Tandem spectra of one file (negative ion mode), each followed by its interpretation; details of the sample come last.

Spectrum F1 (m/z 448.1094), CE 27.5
61.9883/100|59.0138/19 C2H3O2-
ID: Formula only (level 4): ion C17H22NO13-; adduct uncertain.

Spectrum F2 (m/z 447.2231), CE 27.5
59.0137/100 C2H3O2-|89.0244/7 C3H5O3-|387.2014/6 C19H31O8- (C2H4O2 lost)|71.0138/6 C3H3O2-|101.0242/4 C4H5O3-
ID: Composition C21H35O10-; not identified further. Estimated probability 1.00.

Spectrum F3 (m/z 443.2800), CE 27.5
443.2798/100 precursor|235.0973/79 C13H15O4-|236.1045/21|180.0425/7|151.0399/7 C8H7O3-|221.0813/5 C12H13O4-|249.1127/5 C14H17O4- (C13H22O lost)|247.0972/4 C14H15O4- (C13H24O lost)|125.0607/4 C7H9O2-|217.0867/3 C13H13O3-
ID: Ion C27H39O5-, likely [M-H]- of C27H40O5; structure open. Estimated probability 0.99.
Chance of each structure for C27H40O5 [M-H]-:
CCC(C)C(=O)C1=C(O)C(C)=C2OC(C(C)(O)CCC=C(C)C)CC2(CC=C(C)C)C1=O 0.07
C=C(C)C1CCC(C)(O)C1CC1=C(O)C(C)(CC=C(C)C)C(=O)C(C(=O)C(C)CC)=C1O 0.04
not listed 0.89

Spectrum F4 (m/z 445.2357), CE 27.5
277.2170/100 C18H29O2- (C4H9O5P lost)|445.2360/9 precursor|278.2199/8|78.9589/7 O3P-|110.9853/5 CH4O4P-|185.0220/4 C4H10O6P-
ID: Ion C22H38O7P-, likely [M-H]- of C22H39O7P; structure open. Class: Glycerophospholipids. Estimated probability 0.98.
Chance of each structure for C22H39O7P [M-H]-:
CCC=CCC=CCC=CCCCCCCCC(=O)OCC(O)COP(=O)(O)OC (in silico) 0.13
CCC=CCC=CCC=CCCCCCCCC(=O)OC(CO)COP(=O)(O)OC (in silico) 0.04
not listed 0.83

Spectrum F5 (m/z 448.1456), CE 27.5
122.0247/100 C6H4NO2-|162.0560/11 C9H8NO2-|286.1086/6 C16H16NO4- (C2H10O8 lost)|96.9600/5|388.1252/4 C16H22NO10- (C2H4O2 lost)
ID: Composition C18H26NO12-; not identified further. Estimated probability 0.95.

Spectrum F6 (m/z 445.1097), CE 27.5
61.9883/100|59.0138/78 C2H3O2-|113.0245/30 C5H5O3-|71.0139/23 C3H3O2-|101.0244/19 C4H5O3-|269.0455/13 C15H9O5- (C2H12N2O7 lost)|85.0295/11 C4H5O2-|73.0294/9 C3H5O2-|297.0396/8 C16H9O6- (CH12N2O6 lost)|161.0454/7 C6H9O5-|89.0245/7 C3H5O3-|119.0350/5 C4H7O4-|325.0342/4
ID: Formula only (level 4): ion C17H21N2O12-; adduct uncertain.

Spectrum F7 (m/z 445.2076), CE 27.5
59.0138/100 C2H3O2-|89.0244/28 C3H5O3-|179.0560/21 C6H11O6-|71.0138/15 C3H3O2-|119.0350/11 C4H7O4-|101.0244/9 C4H5O3-|113.0244/9 C5H5O3-|168.0063/5|161.0454/4 C6H9O5-
ID: Ion C21H33O10-, likely [M-H]- of C21H34O10; structure open. Estimated probability 0.72.
Chance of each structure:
CC(C=CC1(O)C(C)(C)CC(OC2OC(CO)C(O)C(O)C2O)CC1(C)O)=CC(=O)O as [M-H]- 0.05
CC(=O)C=CC=C1C(C)(C)CC(OC2OC(CO)C(O)C(O)C2O)CC1(C)O as [M+HCOO]- 0.04
CC(=CCC(COC1OC(CO)C(O)C(O)C1O)C(C)C(=O)O)CC1CC(C)C(=O)O1 as [M-H]- 0.03
not listed 0.88

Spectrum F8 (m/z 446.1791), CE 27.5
446.1789/100 precursor|404.1571/85 C18H22N5O6- (CH2N2 lost)|275.1147/37 C13H15N4O3- (C6H9N3O3 lost)|126.0673/35 C5H8N3O-|128.0354/27 C5H6NO3-|148.0403/19 C8H6NO2-|92.0505/16 C6H6N-|360.1673/16 C17H22N5O4- (C2H2N2O2 lost)|317.1361/13 C14H17N6O3- (C5H7NO3 lost)|233.0928/13 C12H13N2O3-|147.0565/10 C8H7N2O-|429.1526/10 C19H21N6O6- (NH3 lost)|189.1029/9 C11H13N2O-|109.0408/9 C5H5N2O-|83.0251/8 C3H3N2O-|177.1037/7 C10H13N2O-|405.1590/7|146.0459/7 C5H8NO4-|59.0138/6 C2H3O2-|102.0559/5 C4H8NO2-|386.1451/4|135.0563/4 C7H7N2O-|300.1094/4 C14H14N5O3- (C5H10N2O3 lost)|221.0932/4 C11H13N2O3-|120.0454/4 C7H6NO-
ID: Ion C19H24N7O6-, likely [M-H]- of C19H25N7O6; structure open. Estimated probability 0.99.
Chance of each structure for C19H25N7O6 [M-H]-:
NC1=NC2NCC(CNc3ccc(C(=O)NC(CCC(=O)O)C(=O)O)cc3)NC2C(=O)N1 0.37
not listed 0.63

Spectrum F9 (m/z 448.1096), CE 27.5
61.9883/100|59.0138/12 C2H3O2-
ID: Formula only (level 4): ion C17H22NO13-; adduct uncertain.

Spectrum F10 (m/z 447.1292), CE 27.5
137.0244/100 C7H5O3-|243.0659/48 C14H11O4-|93.0345/42 C6H5O-|327.0506/16 C17H11O7- (C5H12O3 lost)|108.0217/9|152.0115/9|135.0088/8|91.0189/8|357.0609/7 C18H13O8- (C4H10O2 lost)
ID: Ion C22H23O10-, likely [M-H]- of C22H24O10; structure open. Estimated probability 0.98.

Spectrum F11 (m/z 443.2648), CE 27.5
59.0138/100 C2H3O2-|309.2070/9 C18H29O4- (C5H10O4 lost)|197.1182/5 C11H17O3-
ID: Composition C23H39O8-; not identified further. Estimated probability 0.95.

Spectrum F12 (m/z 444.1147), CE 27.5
61.9883/100|59.0138/40 C2H3O2-|269.0455/9 C15H9O5- (C3H13NO7 lost)|71.0138/7 C3H3O2-|203.0558/5 C8H11O6-
ID: Formula only (level 4): ion C18H22NO12-; adduct uncertain.

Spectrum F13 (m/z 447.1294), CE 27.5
137.0244/100 C7H5O3-|327.0507/46 C17H11O7- (C5H12O3 lost)|243.0662/39 C14H11O4-|93.0346/30 C6H5O-|357.0615/21 C18H13O8- (C4H10O2 lost)|199.0764/19 C13H11O2-|299.0560/12 C16H11O6- (C6H12O4 lost)|297.0403/10 C16H9O6- (C6H14O4 lost)|133.0295/8 C8H5O2-|285.0409/7 C15H9O6- (C7H14O4 lost)|59.0138/7 C2H3O2-|298.0476/7|121.0296/4 C7H5O2-
ID: Ion C22H23O10-, likely [M-H]- of C22H24O10; structure open. Estimated probability 0.92.

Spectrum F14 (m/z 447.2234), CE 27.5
59.0138/100 C2H3O2-|327.0508/10|71.0138/8 C3H3O2-|89.0245/7 C3H5O3-|161.0458/5 C6H9O5-|387.2029/5 C19H31O8- (C2H4O2 lost)|101.0241/5 C4H5O3-
ID: Composition C21H35O10-; not identified further. Estimated probability 1.00.

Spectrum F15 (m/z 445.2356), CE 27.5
277.2169/100 C18H29O2- (C4H9O5P lost)|445.2356/24 precursor|78.9590/20 O3P-|167.0113/16 C4H8O5P-|110.9853/13 CH4O4P-|278.2203/7|185.0217/4 C4H10O6P-
ID: Ion C22H38O7P-, likely [M-H]- of C22H39O7P; structure open. Estimated probability 0.98.
Chance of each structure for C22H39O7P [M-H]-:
CCC=CCC=CCC=CCCCCCCCC(=O)OCC(O)COP(=O)(O)OC (in silico) 0.13
CCC=CCC=CCC=CCCCCCCCC(=O)OC(CO)COP(=O)(O)OC (in silico) 0.04
not listed 0.83

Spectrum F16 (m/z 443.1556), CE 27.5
443.1554/100 precursor|205.0504/87 C11H9O4-|190.0271/77 C10H6O4-•|175.0035/34|223.0610/14 C11H11O5-|59.0138/11 C2H3O2-|149.0244/10 C8H5O3-|71.0138/9 C3H3O2-|164.0478/8|147.0088/7|101.0244/6 C4H5O3-|73.0293/5 C3H5O2-|137.0245/5 C7H5O3-|121.0294/4 C7H5O2-|85.0296/4 C4H5O2-|206.0540/4|209.0452/4 C10H9O5-|428.1307/4|113.0243/4 C5H5O3-|119.0138/4
ID: Ion C20H27O11-, likely [M-H]- of C20H28O11; structure open. Estimated probability 0.99.

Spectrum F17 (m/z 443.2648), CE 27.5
59.0138/100 C2H3O2-|309.2073/9 C18H29O4- (C5H10O4 lost)|197.1181/4 C11H17O3-
ID: Composition C23H39O8-; not identified further. Estimated probability 0.95.

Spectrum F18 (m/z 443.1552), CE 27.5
175.0399/100 C10H7O3-|443.1551/90 precursor|160.0165/82|193.0505/27 C10H9O4-|134.0374/23 C8H6O2-•|132.0217/17|59.0138/11 C2H3O2-|71.0138/9 C3H3O2-|101.0243/5 C4H5O3-
ID: Ion C20H27O11-, likely [M-H]- of C20H28O11; structure open. Estimated probability 1.00.

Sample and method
Species named by the depositors: Erythrina variegata
Instrument: Q Exactive
Study: Reference metabolome of Erythrina variegata, several tissues, redundant spectra removed
